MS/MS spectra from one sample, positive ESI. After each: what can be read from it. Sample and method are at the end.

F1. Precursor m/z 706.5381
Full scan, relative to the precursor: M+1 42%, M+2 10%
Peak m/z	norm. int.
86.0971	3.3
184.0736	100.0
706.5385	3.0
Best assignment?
Lipid PC 30:0 (C38H76NO8P, [M+H]+); chains and positions are not fixed. It comes off at 8.2 min. CE 25.
Peak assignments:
- 706.5385 precursor
- 184.0736 C5H15NO4P+

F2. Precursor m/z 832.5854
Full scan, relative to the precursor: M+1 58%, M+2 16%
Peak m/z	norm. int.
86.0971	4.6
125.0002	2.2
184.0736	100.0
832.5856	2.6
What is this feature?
Likely formula C48H82NO8P ([M+H]+, ion C48H83NO8P+). Likely class: Glycerophospholipids. It comes off at 8.2 min. CE 25.
Peak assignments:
- 832.5856 precursor
- 184.0736 C5H15NO4P+
- 86.0971 C5H12N+

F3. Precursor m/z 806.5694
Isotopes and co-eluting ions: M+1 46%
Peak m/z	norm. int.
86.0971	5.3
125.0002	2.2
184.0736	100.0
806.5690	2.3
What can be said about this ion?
Lipid PC 38:6 (C46H80NO8P, [M+H]+); chains and positions are not fixed. It comes off at 8.2 min. CE 25.
Peak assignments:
- 806.5690 precursor
- 184.0736 C5H15NO4P+
- 86.0971 C5H12N+

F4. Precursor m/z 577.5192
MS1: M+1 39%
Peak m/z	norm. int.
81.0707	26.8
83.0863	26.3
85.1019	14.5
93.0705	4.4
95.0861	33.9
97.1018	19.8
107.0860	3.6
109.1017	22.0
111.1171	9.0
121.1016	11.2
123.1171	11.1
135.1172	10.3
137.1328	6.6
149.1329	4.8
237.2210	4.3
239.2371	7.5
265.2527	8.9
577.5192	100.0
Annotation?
The ion is C37H69O4+. Likely class: Glycerolipids. It comes off at 8.2 min. CE 25.
Peak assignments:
- 577.5192 precursor
- 149.1329 C11H17+
- 137.1328 C10H17+
- 135.1172 C10H15+
- 123.1171 C9H15+
- 121.1016 C9H13+
- 111.1171 C8H15+
- 109.1017 C8H13+
- 107.0860 C8H11+
- 97.1018 C7H13+
- 95.0861 C7H11+
- 93.0705 C7H9+
- 85.1019 C6H13+
- 83.0863 C6H11+
- 81.0707 C6H9+

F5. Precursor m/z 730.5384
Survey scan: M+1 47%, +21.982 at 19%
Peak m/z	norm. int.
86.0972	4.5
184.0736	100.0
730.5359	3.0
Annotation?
phosphatidylcholine; PC 32:2; C40H76NO8P; [M+H]+. It comes off at 8.1 min. CE 25.
Peak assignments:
- 730.5359 precursor
- 184.0736 C5H15NO4P+
- 86.0972 C5H12N+

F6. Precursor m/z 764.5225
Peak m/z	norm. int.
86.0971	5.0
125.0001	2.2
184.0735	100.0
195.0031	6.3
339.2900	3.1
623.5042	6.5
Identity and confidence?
The ion is C43H75NO8P+. Likely class: Glycerophospholipids. It comes off at 8.2 min. CE 25.
Peak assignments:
- 184.0735 C5H15NO4P+
- 86.0971 C5H12N+

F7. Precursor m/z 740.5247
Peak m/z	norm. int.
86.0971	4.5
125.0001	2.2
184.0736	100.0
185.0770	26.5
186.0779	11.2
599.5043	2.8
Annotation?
Best ion formula, uncertain: C41H75NO8P+. It comes off at 8.2 min. CE 25.
Peak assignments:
- 184.0736 C5H15NO4P+
- 86.0971 C5H12N+

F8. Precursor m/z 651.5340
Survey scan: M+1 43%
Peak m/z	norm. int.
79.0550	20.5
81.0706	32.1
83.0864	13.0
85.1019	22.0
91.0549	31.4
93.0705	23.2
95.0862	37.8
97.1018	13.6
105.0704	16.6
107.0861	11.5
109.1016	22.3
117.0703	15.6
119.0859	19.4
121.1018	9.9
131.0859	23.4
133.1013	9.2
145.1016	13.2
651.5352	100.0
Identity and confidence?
Likely formula C43H72O5 ([M+H-H2O]+, ion C43H71O4+). Likely class: Glycerolipids. It comes off at 8.1 min. CE 25.
Peak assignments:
- 651.5352 precursor
- 145.1016 C11H13+
- 133.1013 C10H13+
- 131.0859 C10H11+
- 121.1018 C9H13+
- 119.0859 C9H11+
- 117.0703 C9H9+
- 109.1016 C8H13+
- 107.0861 C8H11+
- 105.0704 C8H9+
- 97.1018 C7H13+
- 95.0862 C7H11+
- 93.0705 C7H9+
- 91.0549 C7H7+
- 85.1019 C6H13+
- 83.0864 C6H11+
- 81.0706 C6H9+
- 79.0550 C6H7+

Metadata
Sample origin: Homo sapiens
Instrument: Thermo Q Exactive Orbitrap
Sample: a blank or control run
Sample metadata: medium: DMEM with 10% fetal bovine serum; material: renal cancer cells; genotype: control shRNA (shNC); strain: RCC4; extract: methanol-chloroform lipid extraction; method: positive ion mode
Project: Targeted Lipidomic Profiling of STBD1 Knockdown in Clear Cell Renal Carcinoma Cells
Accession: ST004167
